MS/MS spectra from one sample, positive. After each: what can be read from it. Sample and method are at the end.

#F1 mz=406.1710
259.0818 (11, C11H15O7+ (loss of C6H13NO3)), 241.0704 (14, C11H13O6+ (loss of C6H15NO4)), 223.0611 (9, C11H11O5+ (loss of C6H17NO5)), 193.0499 (4), 180.0868 (5, C6H14NO5+), 163.0604 (10, C6H11O5+), 150.0763 (10, C5H12NO4+), 145.0497 (64, C6H9O4+), 133.0495 (46, C5H9O4+), 127.0391 (52, C6H7O3+), 115.0390 (57, C5H7O3+), 109.0285 (10, C6H5O2+), 103.0391 (4, C4H7O3+), 99.0441 (5, C5H7O2+), 97.0285 (83, C5H5O2+), 91.0390 (7, C3H7O3+), 87.0443 (6, C4H7O2+), 85.0286 (100, C4H5O2+)
Result: C17H28NO10+; most likely C17H24O10 as [M+NH4]+. No structure assigned. Confidence 0.99. tR 1.5 min.
Candidates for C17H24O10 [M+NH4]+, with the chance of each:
- OC1COC(OCC2OC(Oc3ccccc3)C(O)C(O)C2O)C(O)C1O 43%
- OCC1OC(OCC2OC(Oc3ccccc3)C(O)C(O)C2O)C(O)C1O 22%
- OCC1(O)COC(OCC2OC(Oc3ccccc3)C(O)C(O)C2O)C1O 4%
- none of these 31%

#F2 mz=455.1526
455.1524 (37, precursor), 339.1062 (6), 319.0995 (8, C11H20NaO9+ (loss of C8H8O2)), 185.0425 (8, C6H10NaO5+), 159.0418 (45, C8H8NaO2+), 157.0474 (40, C5H10NaO4+), 137.0598 (100, C8H9O2+), 126.0994 (3), 125.0962 (5, C8H13O+)
Result: C19H28NaO11+; most likely C19H28O11 as [M+Na]+. No structure assigned. Confidence 0.99. tR 1.7 min.

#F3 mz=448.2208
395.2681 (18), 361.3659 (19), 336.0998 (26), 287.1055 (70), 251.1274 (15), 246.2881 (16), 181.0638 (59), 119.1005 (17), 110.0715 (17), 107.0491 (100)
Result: No annotation. tR 1.7 min.

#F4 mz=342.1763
195.1127 (5), 163.0967 (16, C7H15O4+ (loss of C6H13NO5)), 127.0754 (41, C7H11O2+), 117.0911 (100, C6H13O2+), 109.0649 (8, C7H9O+), 99.0805 (16, C6H11O+), 85.0286 (5, C4H5O2+), 81.0701 (3)
Result: C13H28NO9+; most likely C13H24O9 as [M+NH4]+. No structure assigned. Confidence 0.99. tR 1.6 min.

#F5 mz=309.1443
163.0754 (36, C10H11O2+ (loss of C5H10N2O3)), 147.0764 (12, C5H11N2O3+ (loss of C10H10O2)), 131.0491 (100, C9H7O+ (loss of C6H14N2O4)), 130.0499 (15, C5H8NO3+ (loss of C10H13NO2)), 103.0542 (9, C8H7+), 84.0445 (3, C4H6NO+)
Result: [M+H]+ of C15H20N2O5; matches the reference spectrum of COc1cc(C=CCNC(CCC(N)=O)C(=O)O)ccc1O. tR 1.7 min.

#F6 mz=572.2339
345.1336 (28, C19H21O6+), 327.1223 (13), 315.1229 (5, C18H19O5+), 309.1116 (15, C19H17O4+), 299.1282 (2), 297.1115 (5, C18H17O4+), 295.0962 (3), 294.0875 (3), 285.1124 (4, C17H17O4+), 277.0855 (4, C18H13O3+), 267.1014 (2), 265.0857 (3), 203.0698 (3), 191.0703 (6, C11H11O3+), 175.0752 (3), 161.0600 (4), 137.0598 (100, C8H9O2+), 85.0287 (6, C4H5O2+)
Result: C26H38NO13+; most likely C26H34O13 as [M+NH4]+. No structure assigned. Confidence 1.00. tR 1.6 min.
Candidates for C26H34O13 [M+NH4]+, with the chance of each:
- COc1cc(C2OCC(O)(Cc3ccc(OC4OC(CO)C(O)C(O)C4O)c(OC)c3)C2(O)CO)ccc1O 6%
- COc1cc(CC2(O)COC(c3ccc(OC4OC(CO)C(O)C(O)C4O)c(OC)c3)C2(O)CO)ccc1O 4%
- none of these 90%

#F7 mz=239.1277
239.1277 (100, precursor), 221.1164 (29, C13H17O3+ (loss of H2O)), 203.1062 (15, C13H15O2+ (loss of 2 H2O)), 193.1225 (13, C12H17O2+ (loss of CH2O2)), 191.1069 (19, C12H15O2+ (loss of CH4O2)), 179.1064 (14, C11H15O2+ (loss of C2H4O2)), 175.1118 (21, C12H15O+ (loss of CH2O2 + H2O)), 173.0957 (13, C12H13O+ (loss of CH6O3)), 147.1168 (18, C11H15+ (loss of C2H4O4)), 137.0596 (71, C8H9O2+ (loss of C5H10O2)), 119.0494 (13, C8H7O+ (loss of C5H12O3)), 109.0650 (29, C7H9O+ (loss of C6H10O3)), 107.0856 (13, C8H11+ (loss of C5H8O4)), 97.0647 (22, C6H9O+ (loss of C7H10O3)), 93.0700 (49, C7H9+ (loss of C6H10O4)), 91.0543 (14, C7H7+ (loss of C6H12O4)), 83.0494 (23, C5H7O+ (loss of C8H12O3)), 81.0701 (57, C6H9+ (loss of C7H10O4))
Result: C13H19O4+; most likely C13H18O4 as [M+H]+. No structure assigned. Confidence 0.76. tR 1.7 min.

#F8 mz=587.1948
587.1949 (41, precursor), 481.1522 (3), 319.1001 (100, C11H20NaO9+), 203.0526 (47, C6H12NaO6+), 185.0423 (3), 157.0473 (6, C5H10NaO4+), 107.0492 (49, C7H7O+)
Result: C24H36NaO15+; most likely C24H36O15 as [M+Na]+. No structure assigned. Class: Fatty Acyls. Confidence 0.97. tR 1.6 min.
Candidates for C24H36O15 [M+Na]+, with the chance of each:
- CC(C)(OC1OC(CO)C(O)C(O)C1O)C(O)C(=O)OCc1ccc(OC2OC(CO)C(O)C(O)C2O)cc1 45%
- CC(C)(O)C(OC1OC(CO)C(O)C(O)C1O)C(=O)OCc1ccc(OC2OC(CO)C(O)C(O)C2O)cc1 (in silico) 3%
- none of these 52%

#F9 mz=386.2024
333.2258 (2), 295.1031 (4), 259.0814 (8), 241.0705 (8), 237.1338 (3), 223.0618 (3), 206.1184 (3), 193.0486 (3), 185.1333 (2), 163.0607 (22, C6H11O5+), 145.0497 (76, C6H9O4+), 133.0496 (30, C5H9O4+), 127.0390 (45, C6H7O3+), 115.0390 (27, C5H7O3+), 109.0287 (9, C6H5O2+), 97.0286 (53, C5H5O2+), 91.0391 (8, C3H7O3+), 85.0286 (100, C4H5O2+)
Result: C15H32NO10+; most likely C15H28O10 as [M+NH4]+. No structure assigned. Confidence 1.00. tR 1.6 min.
Candidates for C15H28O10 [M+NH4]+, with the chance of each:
- CCCCOC1OC(COC2OCC(O)C(O)C2O)C(O)C(O)C1O (in silico) 7%
- CCC(C)OC1OC(COC2OCC(O)C(O)C2O)C(O)C(O)C1O (in silico) 5%
- CC(C)COC1OC(COC2OCC(O)C(O)C2O)C(O)C(O)C1O (in silico) 4%
- none of these 84%

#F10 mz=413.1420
281.0993 (84, C10H13N6O4+ (loss of C5H8O4)), 268.1045 (3), 162.0412 (87, C6H4N5O+), 136.0619 (100, C5H6N5+ protonated adenine), 120.0657 (17, C4H10NO3+)
Result: Putatively N6-Threonylcarbamoyladenosine (C15H20N6O8, [M+H]+): CC(O)C(NC(=O)Nc1ncnc2c1ncn2C1OC(CO)C(O)C1O)C(=O)O. tR 1.7 min.

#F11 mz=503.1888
341.1345 (89, C15H21N2O7+ (loss of C6H10O5)), 323.1241 (56, C15H19N2O6+ (loss of C6H12O6)), 237.0292 (3), 207.0766 (100, C10H11N2O3+), 101.1168 (3), 99.0441 (5, C5H7O2+), 97.0287 (6, C5H5O2+), 85.0286 (6, C4H5O2+), 81.0338 (11, C5H5O+)
Result: C21H31N2O12+; most likely C21H30N2O12 as [M+H]+. No structure assigned. Confidence 0.94. tR 1.7 min.

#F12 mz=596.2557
399.1658 (3), 371.3779 (3), 288.9328 (2), 237.1127 (38, C13H17O4+), 201.0913 (3), 165.0914 (2), 163.0754 (100, C10H11O2+), 163.0394 (3), 162.0673 (3), 161.0599 (10, C10H9O2+), 148.0519 (24, C9H8O2+•), 131.0491 (63, C9H7O+), 85.0287 (4)
Result: C25H42NO15+; most likely C25H38O15 as [M+NH4]+. No structure assigned. Confidence 0.99. tR 1.7 min.

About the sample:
Species: Cucumis melo
MS platform: Q Exactive
Material: root
Treatment: uninoculated control
Dataset: bacterized plants
Keywords: Bacterized plants
